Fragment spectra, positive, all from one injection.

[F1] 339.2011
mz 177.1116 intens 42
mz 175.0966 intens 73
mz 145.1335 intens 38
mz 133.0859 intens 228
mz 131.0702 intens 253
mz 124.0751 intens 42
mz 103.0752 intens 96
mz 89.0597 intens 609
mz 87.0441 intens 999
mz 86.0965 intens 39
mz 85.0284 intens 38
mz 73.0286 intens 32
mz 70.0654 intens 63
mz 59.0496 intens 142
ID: Likely formula C15H30O8 ([M+H]+, ion C15H31O8+). Retention 3.3 min.
Assigned peaks: m/z 177.1116 C8H17O4+; m/z 175.0966 C8H15O4+; m/z 131.0702 C6H11O3+; m/z 103.0752 C5H11O2+; m/z 89.0597 C4H9O2+; m/z 87.0441 C4H7O2+; m/z 59.0496 C3H7O+
Structure candidates for C15H30O8 [M+H]+, most likely first: COCCOCCOCCOCCOCCOCCC(=O)OC (0.32); something else (0.68)

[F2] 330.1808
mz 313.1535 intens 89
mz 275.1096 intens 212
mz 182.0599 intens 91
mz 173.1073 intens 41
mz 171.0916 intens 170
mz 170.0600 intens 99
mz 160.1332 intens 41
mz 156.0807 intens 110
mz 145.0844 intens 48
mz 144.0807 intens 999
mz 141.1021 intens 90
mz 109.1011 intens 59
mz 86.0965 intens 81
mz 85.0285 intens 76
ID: Likely formula C18H23N3O3 ([M+H]+, ion C18H24N3O3+). Class: Carboxylic acids and derivatives. Retention 3.4 min.
Assigned peaks: m/z 313.1535 C18H21N2O3+; m/z 182.0599 C12H8NO+; m/z 173.1073 C11H13N2+; m/z 171.0916 C11H11N2+; m/z 170.0600 C11H8NO+; m/z 160.1332 C8H18NO2+; m/z 156.0807 C11H10N+; m/z 144.0807 C10H10N+; m/z 141.1021 C7H13N2O+; m/z 109.1011 C8H13+; m/z 86.0965 C5H12N+; m/z 85.0285 C4H5O2+
Structure candidates for C18H23N3O3 [M+H]+, most likely first: CC(C)CC(NC(=O)C1Cc2c([nH]c3ccccc23)CN1)C(=O)O (in silico) (0.10); CCC(C)C(NC(=O)C1Cc2c([nH]c3ccccc23)CN1)C(=O)O (in silico) (0.03); something else (0.87)

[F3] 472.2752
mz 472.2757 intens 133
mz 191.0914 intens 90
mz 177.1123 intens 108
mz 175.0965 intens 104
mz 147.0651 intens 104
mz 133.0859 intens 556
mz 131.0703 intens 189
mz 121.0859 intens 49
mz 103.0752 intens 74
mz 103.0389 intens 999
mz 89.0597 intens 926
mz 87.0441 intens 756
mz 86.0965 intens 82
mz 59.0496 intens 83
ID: Best ion formula, uncertain: C20H42NO11+. Retention 3.1 min.
Assigned peaks: m/z 472.2757 precursor; m/z 191.0914 C8H15O5+; m/z 177.1123 C8H17O4+; m/z 175.0965 C8H15O4+; m/z 147.0651 C6H11O4+; m/z 131.0703 C6H11O3+; m/z 121.0859 C5H13O3+; m/z 103.0752 C5H11O2+; m/z 103.0389 C4H7O3+; m/z 89.0597 C4H9O2+; m/z 87.0441 C4H7O2+; m/z 59.0496 C3H7O+

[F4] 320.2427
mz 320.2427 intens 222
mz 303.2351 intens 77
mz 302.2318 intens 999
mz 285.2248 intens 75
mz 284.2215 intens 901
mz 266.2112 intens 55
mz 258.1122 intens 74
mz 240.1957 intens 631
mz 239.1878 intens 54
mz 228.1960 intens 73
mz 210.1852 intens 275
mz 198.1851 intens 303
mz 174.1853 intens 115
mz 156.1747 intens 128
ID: Likely formula C16H33NO5 ([M+H]+, ion C16H34NO5+). Retention 3.5 min.
Assigned peaks: m/z 320.2427 precursor; m/z 302.2318 C16H32NO4+; m/z 284.2215 C16H30NO3+; m/z 266.2112 C16H28NO2+; m/z 240.1957 C14H26NO2+; m/z 228.1960 C13H26NO2+; m/z 210.1852 C13H24NO+; m/z 198.1851 C12H24NO+; m/z 174.1853 C10H24NO+; m/z 156.1747 C10H22N+

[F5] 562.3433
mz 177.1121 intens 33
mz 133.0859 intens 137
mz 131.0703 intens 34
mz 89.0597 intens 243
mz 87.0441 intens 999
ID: Likely formula C24H48O13 ([M+NH4]+, ion C24H52NO13+). Retention 3.2 min.
Assigned peaks: m/z 89.0597 C4H9O2+; m/z 87.0441 C4H7O2+
Structure candidates for C24H48O13 [M+NH4]+, most likely first: CC(=O)OCCOCCOCCOCCOCCOCCOCCOCCOCCOCCOCCO (in silico) (0.22); something else (0.78)

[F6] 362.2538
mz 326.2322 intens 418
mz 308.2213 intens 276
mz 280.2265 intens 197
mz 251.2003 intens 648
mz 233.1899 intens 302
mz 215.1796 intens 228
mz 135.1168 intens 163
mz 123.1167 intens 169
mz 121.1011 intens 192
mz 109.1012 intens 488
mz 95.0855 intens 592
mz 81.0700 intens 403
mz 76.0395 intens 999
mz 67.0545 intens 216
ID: Likely formula C18H35NO6 ([M+H]+, ion C18H36NO6+). Class: Carboxylic acids and derivatives. Retention 3.4 min.
Assigned peaks: m/z 326.2322 C18H32NO4+; m/z 308.2213 C18H30NO3+; m/z 280.2265 C17H30NO2+; m/z 251.2003 C16H27O2+; m/z 233.1899 C16H25O+; m/z 215.1796 C16H23+; m/z 135.1168 C10H15+; m/z 123.1167 C9H15+; m/z 121.1011 C9H13+; m/z 109.1012 C8H13+; m/z 95.0855 C7H11+; m/z 81.0700 C6H9+; m/z 76.0395 C2H6NO2+; m/z 67.0545 C5H7+
Structure candidates for C18H35NO6 [M+H]+, most likely first: O=C(O)CNC(=O)CCCCCCCC(O)C(O)CCCCCCO (in silico) (0.16); something else (0.84)

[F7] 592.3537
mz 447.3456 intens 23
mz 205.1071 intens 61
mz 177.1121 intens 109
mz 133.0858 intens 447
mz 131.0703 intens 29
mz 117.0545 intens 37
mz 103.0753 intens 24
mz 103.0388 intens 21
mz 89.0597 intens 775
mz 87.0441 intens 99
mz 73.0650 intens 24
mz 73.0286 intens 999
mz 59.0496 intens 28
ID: Likely formula C25H50O14 ([M+NH4]+, ion C25H54NO14+). Retention 3.2 min.
Assigned peaks: m/z 205.1071 C9H17O5+; m/z 177.1121 C8H17O4+; m/z 89.0597 C4H9O2+; m/z 87.0441 C4H7O2+; m/z 73.0286 C3H5O2+
Structure candidates for C25H50O14 [M+NH4]+, most likely first: O=COCCOCCOCCOCCOCCOCCOCCOCCOCCOCCOCCOCCO (in silico) (0.19); COC(=O)COCCOCCOCCOCCOCCOCCOCCOCCOCCOCCOCCO (0.05); O=C(O)CCOCCOCCOCCOCCOCCOCCOCCOCCOCCOCCOCCO (0.04); something else (0.72)

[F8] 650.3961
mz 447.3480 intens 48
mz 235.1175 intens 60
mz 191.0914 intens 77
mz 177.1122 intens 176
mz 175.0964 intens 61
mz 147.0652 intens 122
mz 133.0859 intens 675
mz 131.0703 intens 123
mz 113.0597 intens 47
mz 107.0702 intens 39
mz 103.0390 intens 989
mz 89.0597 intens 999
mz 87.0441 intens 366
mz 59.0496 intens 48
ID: Likely formula C28H56O15 ([M+NH4]+, ion C28H60NO15+). Class: Carboxylic acids and derivatives. Retention 3.0 min.
Assigned peaks: m/z 235.1175 C10H19O6+; m/z 191.0914 C8H15O5+; m/z 177.1122 C8H17O4+; m/z 175.0964 C8H15O4+; m/z 147.0652 C6H11O4+; m/z 131.0703 C6H11O3+; m/z 113.0597 C6H9O2+; m/z 103.0390 C4H7O3+; m/z 89.0597 C4H9O2+; m/z 87.0441 C4H7O2+; m/z 59.0496 C3H7O+
Structure candidates for C28H56O15 [M+NH4]+, most likely first: CCOC(=O)COCCOCCOCCOCCOCCOCCOCCOCCOCCOCCOCCOCCO (in silico) (0.06); COC(=O)CCOCCOCCOCCOCCOCCOCCOCCOCCOCCOCCOCCOCCO (0.04); something else (0.90)

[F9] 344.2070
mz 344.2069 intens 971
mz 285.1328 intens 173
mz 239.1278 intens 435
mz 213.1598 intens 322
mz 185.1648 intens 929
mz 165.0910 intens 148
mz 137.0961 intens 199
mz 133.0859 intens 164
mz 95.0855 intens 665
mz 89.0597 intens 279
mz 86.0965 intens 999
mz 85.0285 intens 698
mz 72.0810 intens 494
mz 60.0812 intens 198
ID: [M+H]+ of CAR 10:2;O2, C17H29NO6 (rule-based lipid annotation). The places of the oxygens and of any double bond are not determined. Retention 3.1 min.
Assigned peaks: m/z 344.2069 precursor; m/z 285.1328 C14H21O6+; m/z 239.1278 C13H19O4+; m/z 165.0910 C10H13O2+; m/z 137.0961 C9H13O+; m/z 95.0855 C7H11+; m/z 89.0597 C4H9O2+; m/z 86.0965 C5H12N+; m/z 85.0285 C4H5O2+; m/z 72.0810 C4H10N+; m/z 60.0812 C3H10N+

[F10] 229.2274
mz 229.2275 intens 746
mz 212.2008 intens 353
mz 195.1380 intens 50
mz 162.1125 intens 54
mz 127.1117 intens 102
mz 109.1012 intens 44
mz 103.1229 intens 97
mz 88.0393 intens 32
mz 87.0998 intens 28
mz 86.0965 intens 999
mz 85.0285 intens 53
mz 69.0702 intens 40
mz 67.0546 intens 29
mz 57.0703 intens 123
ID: [M+H]+ of C13H28N2O; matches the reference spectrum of C(CCCCCC)C(=O)NCCCCCN. Retention 3.7 min.
Assigned peaks: m/z 229.2275 precursor; m/z 212.2008 C13H26NO+; m/z 127.1117 C8H15O+; m/z 109.1012 C8H13+; m/z 103.1229 C5H15N2+; m/z 86.0965 C5H12N+; m/z 69.0702 C5H9+; m/z 67.0546 C5H7+; m/z 57.0703 C4H9+

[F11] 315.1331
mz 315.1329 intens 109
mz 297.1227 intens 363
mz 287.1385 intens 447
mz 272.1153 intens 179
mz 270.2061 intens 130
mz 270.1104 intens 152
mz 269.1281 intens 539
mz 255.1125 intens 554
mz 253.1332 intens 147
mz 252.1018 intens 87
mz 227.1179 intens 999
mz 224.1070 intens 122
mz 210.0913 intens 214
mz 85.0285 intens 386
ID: Likely formula C17H18N2O4 ([M+H]+, ion C17H19N2O4+). Class: Tetrapyrroles and derivatives. Retention 3.6 min.
Assigned peaks: m/z 315.1329 precursor; m/z 297.1227 C17H17N2O3+; m/z 287.1385 C16H19N2O3+; m/z 272.1153 C15H16N2O3+•; m/z 269.1281 C16H17N2O2+; m/z 255.1125 C15H15N2O2+; m/z 253.1332 C16H17N2O+; m/z 252.1018 C16H14NO2+; m/z 227.1179 C14H15N2O+; m/z 224.1070 C15H14NO+; m/z 210.0913 C14H12NO+; m/z 85.0285 C4H5O2+
Structure candidates for C17H18N2O4 [M+H]+, most likely first: C=CC1=C(C)C(=O)NC1=Cc1[nH]c(C=O)c(CCC(=O)O)c1C (0.18); C=CC1=C(C)C(=Cc2[nH]c(C=O)c(CCC(=O)O)c2C)NC1=O (0.09); something else (0.73)

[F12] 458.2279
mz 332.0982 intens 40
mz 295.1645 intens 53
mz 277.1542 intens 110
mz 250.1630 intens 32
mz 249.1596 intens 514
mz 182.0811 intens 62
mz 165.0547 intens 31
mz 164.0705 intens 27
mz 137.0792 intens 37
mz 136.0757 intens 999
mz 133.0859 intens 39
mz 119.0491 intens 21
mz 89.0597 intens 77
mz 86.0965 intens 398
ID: Likely formula C24H31N3O6 ([M+H]+, ion C24H32N3O6+). Retention 3.1 min.
Assigned peaks: m/z 295.1645 C15H23N2O4+; m/z 277.1542 C15H21N2O3+; m/z 249.1596 C14H21N2O2+; m/z 182.0811 C9H12NO3+; m/z 136.0757 C8H10NO+; m/z 86.0965 C5H12N+
Structure candidates for C24H31N3O6 [M+H]+, most likely first: Tyr-Leu-Tyr, CC(C)CC(NC(=O)C(N)Cc1ccc(O)cc1)C(=O)NC(Cc1ccc(O)cc1)C(=O)O (0.45); something else (0.55)

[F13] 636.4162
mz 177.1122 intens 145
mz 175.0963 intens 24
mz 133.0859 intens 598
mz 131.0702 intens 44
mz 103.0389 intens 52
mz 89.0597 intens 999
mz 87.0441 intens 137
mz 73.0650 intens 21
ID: Likely formula C28H58O14 ([M+NH4]+, ion C28H62NO14+). Class: Organooxygen compounds. Retention 3.0 min.
Assigned peaks: m/z 177.1122 C8H17O4+; m/z 131.0702 C6H11O3+; m/z 103.0389 C4H7O3+; m/z 89.0597 C4H9O2+; m/z 87.0441 C4H7O2+
Structure candidates for C28H58O14 [M+NH4]+, most likely first: CCOCCOCCOCCOCCOCCOCCOCCOCCOCCOCCOCCOCCOCCO (0.19); OCCOCCOCCOCCOCCOCCOCCCCOCCOCCOCCOCCOCCOCCO (in silico) (0.13); something else (0.68)

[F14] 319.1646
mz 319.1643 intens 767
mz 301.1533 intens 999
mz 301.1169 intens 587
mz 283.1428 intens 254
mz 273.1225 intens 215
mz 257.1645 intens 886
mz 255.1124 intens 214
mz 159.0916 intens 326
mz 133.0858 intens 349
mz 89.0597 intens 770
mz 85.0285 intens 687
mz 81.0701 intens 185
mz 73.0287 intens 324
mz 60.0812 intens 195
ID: Best ion formula, uncertain: C17H23N2O4+. Retention 3.2 min.
Assigned peaks: m/z 319.1643 precursor; m/z 301.1533 C17H21N2O3+; m/z 283.1428 C17H19N2O2+; m/z 273.1225 C15H17N2O3+; m/z 257.1645 C16H21N2O+; m/z 255.1124 C15H15N2O2+; m/z 159.0916 C10H11N2+; m/z 85.0285 C4H5O2+; m/z 81.0701 C6H9+; m/z 73.0287 C3H5O2+; m/z 60.0812 C3H10N+
Structure candidates, most likely first: Crinamine, COC1C=CC23c4cc5c(cc4CN(CC2O)C3C1)OCO5 as [M+NH4]+ (0.26); CCc1c(Cc2[nH]c(C(=O)O)c(C)c2CC)[nH]c(C(=O)O)c1C as [M+H]+ (0.04); something else (0.70)

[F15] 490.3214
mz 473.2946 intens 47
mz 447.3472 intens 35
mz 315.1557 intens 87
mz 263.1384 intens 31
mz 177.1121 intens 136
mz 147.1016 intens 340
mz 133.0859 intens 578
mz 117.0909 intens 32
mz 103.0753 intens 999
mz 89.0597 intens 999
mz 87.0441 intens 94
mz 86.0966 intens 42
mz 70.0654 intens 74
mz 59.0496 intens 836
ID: Composition C21H48NO11+; not identified further. Retention 3.0 min.
Assigned peaks: m/z 473.2946 C21H45O11+; m/z 177.1121 C8H17O4+; m/z 147.1016 C7H15O3+; m/z 103.0753 C5H11O2+; m/z 89.0597 C4H9O2+; m/z 87.0441 C4H7O2+; m/z 59.0496 C3H7O+

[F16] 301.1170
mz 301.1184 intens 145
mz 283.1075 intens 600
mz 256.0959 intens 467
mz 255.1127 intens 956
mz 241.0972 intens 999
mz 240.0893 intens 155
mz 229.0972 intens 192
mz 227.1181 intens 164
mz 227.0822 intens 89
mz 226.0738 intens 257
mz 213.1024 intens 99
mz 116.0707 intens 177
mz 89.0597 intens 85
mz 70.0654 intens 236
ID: Composition C16H17N2O4+; not identified further. Retention 3.1 min.
Assigned peaks: m/z 301.1184 precursor; m/z 283.1075 C16H15N2O3+; m/z 256.0959 C15H14NO3+; m/z 255.1127 C15H15N2O2+; m/z 241.0972 C14H13N2O2+; m/z 240.0893 C14H12N2O2+•; m/z 229.0972 C13H13N2O2+; m/z 227.1181 C14H15N2O+; m/z 227.0822 C13H11N2O2+; m/z 226.0738 C13H10N2O2+•; m/z 213.1024 C13H13N2O+; m/z 116.0707 C5H10NO2+; m/z 70.0654 C4H8N+
Structure candidates for C16H16N2O4 [M+H]+, most likely first: C=CC1=C(C)C(=CC2=NC(=O)C(CCC(=O)O)=C2C)NC1=O (0.08); C=CC1=C(C)C(=O)NC1=CC1=C(C)C(=CCC(=O)O)C(=O)N1 (in silico) (0.06); CCc1cc(=O)n(C)c2c1C(=O)C1=C(NC(O)C=C1C)C2=O (0.03); something else (0.83)

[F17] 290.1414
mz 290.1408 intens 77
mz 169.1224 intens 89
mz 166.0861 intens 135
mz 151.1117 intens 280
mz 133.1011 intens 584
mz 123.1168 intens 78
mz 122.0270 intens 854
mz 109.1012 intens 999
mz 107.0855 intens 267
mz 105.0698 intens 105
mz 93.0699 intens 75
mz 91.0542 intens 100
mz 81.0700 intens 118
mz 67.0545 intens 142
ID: Likely formula C13H23NO4S ([M+H]+, ion C13H24NO4S+). Retention 3.6 min.
Assigned peaks: m/z 290.1408 precursor; m/z 169.1224 C10H17O2+; m/z 166.0861 C9H12NO2+; m/z 151.1117 C10H15O+; m/z 123.1168 C9H15+; m/z 122.0270 C3H8NO2S+; m/z 109.1012 C8H13+; m/z 107.0855 C8H11+; m/z 105.0698 C8H9+; m/z 93.0699 C7H9+; m/z 91.0542 C7H7+; m/z 81.0700 C6H9+; m/z 67.0545 C5H7+

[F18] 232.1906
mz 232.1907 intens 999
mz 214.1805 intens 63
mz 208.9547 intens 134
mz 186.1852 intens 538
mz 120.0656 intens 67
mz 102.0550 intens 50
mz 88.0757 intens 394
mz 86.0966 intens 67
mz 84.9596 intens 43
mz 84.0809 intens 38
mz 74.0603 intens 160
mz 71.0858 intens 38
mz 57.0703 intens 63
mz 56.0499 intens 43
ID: Likely formula C12H25NO3 ([M+H]+, ion C12H26NO3+). Class: Carboxylic acids and derivatives. Retention 3.4 min.
Assigned peaks: m/z 232.1907 precursor; m/z 214.1805 C12H24NO2+; m/z 186.1852 C11H24NO+; m/z 120.0656 C4H10NO3+; m/z 102.0550 C4H8NO2+; m/z 88.0757 C4H10NO+; m/z 86.0966 C5H12N+; m/z 84.0809 C5H10N+; m/z 74.0603 C3H8NO+; m/z 71.0858 C5H11+; m/z 57.0703 C4H9+; m/z 56.0499 C3H6N+
Structure candidates for C12H25NO3 [M+H]+, most likely first: CCCCCCCCN(CCO)CC(=O)O (in silico) (0.15); something else (0.85)

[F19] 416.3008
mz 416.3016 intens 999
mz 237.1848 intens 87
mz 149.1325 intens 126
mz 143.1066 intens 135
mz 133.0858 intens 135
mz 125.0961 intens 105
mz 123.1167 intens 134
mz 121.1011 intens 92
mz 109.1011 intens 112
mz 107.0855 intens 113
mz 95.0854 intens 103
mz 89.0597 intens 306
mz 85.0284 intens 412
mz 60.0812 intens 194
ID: acylcarnitine; CAR 15:1;O2; C22H41NO6; [M+H]+. The places of the oxygens and of any double bond are not determined. Retention 3.7 min.
Assigned peaks: m/z 416.3016 precursor; m/z 237.1848 C15H25O2+; m/z 149.1325 C11H17+; m/z 143.1066 C8H15O2+; m/z 125.0961 C8H13O+; m/z 123.1167 C9H15+; m/z 121.1011 C9H13+; m/z 109.1011 C8H13+; m/z 107.0855 C8H11+; m/z 95.0854 C7H11+; m/z 85.0284 C4H5O2+; m/z 60.0812 C3H10N+

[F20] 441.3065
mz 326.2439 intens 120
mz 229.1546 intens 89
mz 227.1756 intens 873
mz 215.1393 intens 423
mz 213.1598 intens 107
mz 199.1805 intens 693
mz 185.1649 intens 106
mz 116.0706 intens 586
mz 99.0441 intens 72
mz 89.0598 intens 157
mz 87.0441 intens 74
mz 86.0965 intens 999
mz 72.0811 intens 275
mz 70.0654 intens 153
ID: Likely formula C22H40N4O5 ([M+H]+, ion C22H41N4O5+). Retention 3.1 min.
Assigned peaks: m/z 326.2439 C17H32N3O3+; m/z 229.1546 C11H21N2O3+; m/z 227.1756 C12H23N2O2+; m/z 215.1393 C10H19N2O3+; m/z 213.1598 C11H21N2O2+; m/z 199.1805 C11H23N2O+; m/z 185.1649 C10H21N2O+; m/z 116.0706 C5H10NO2+; m/z 99.0441 C5H7O2+; m/z 87.0441 C4H7O2+; m/z 86.0965 C5H12N+; m/z 72.0811 C4H10N+; m/z 70.0654 C4H8N+

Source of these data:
Species: Homo sapiens
MS platform: Q Exactive
Study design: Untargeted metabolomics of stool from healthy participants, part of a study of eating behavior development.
This injection: clinical group: healthy; extract: ethanol-water (9:1); material: stool; method: C18 RP-UHPLC, Q Exactive, positive mode
Dataset: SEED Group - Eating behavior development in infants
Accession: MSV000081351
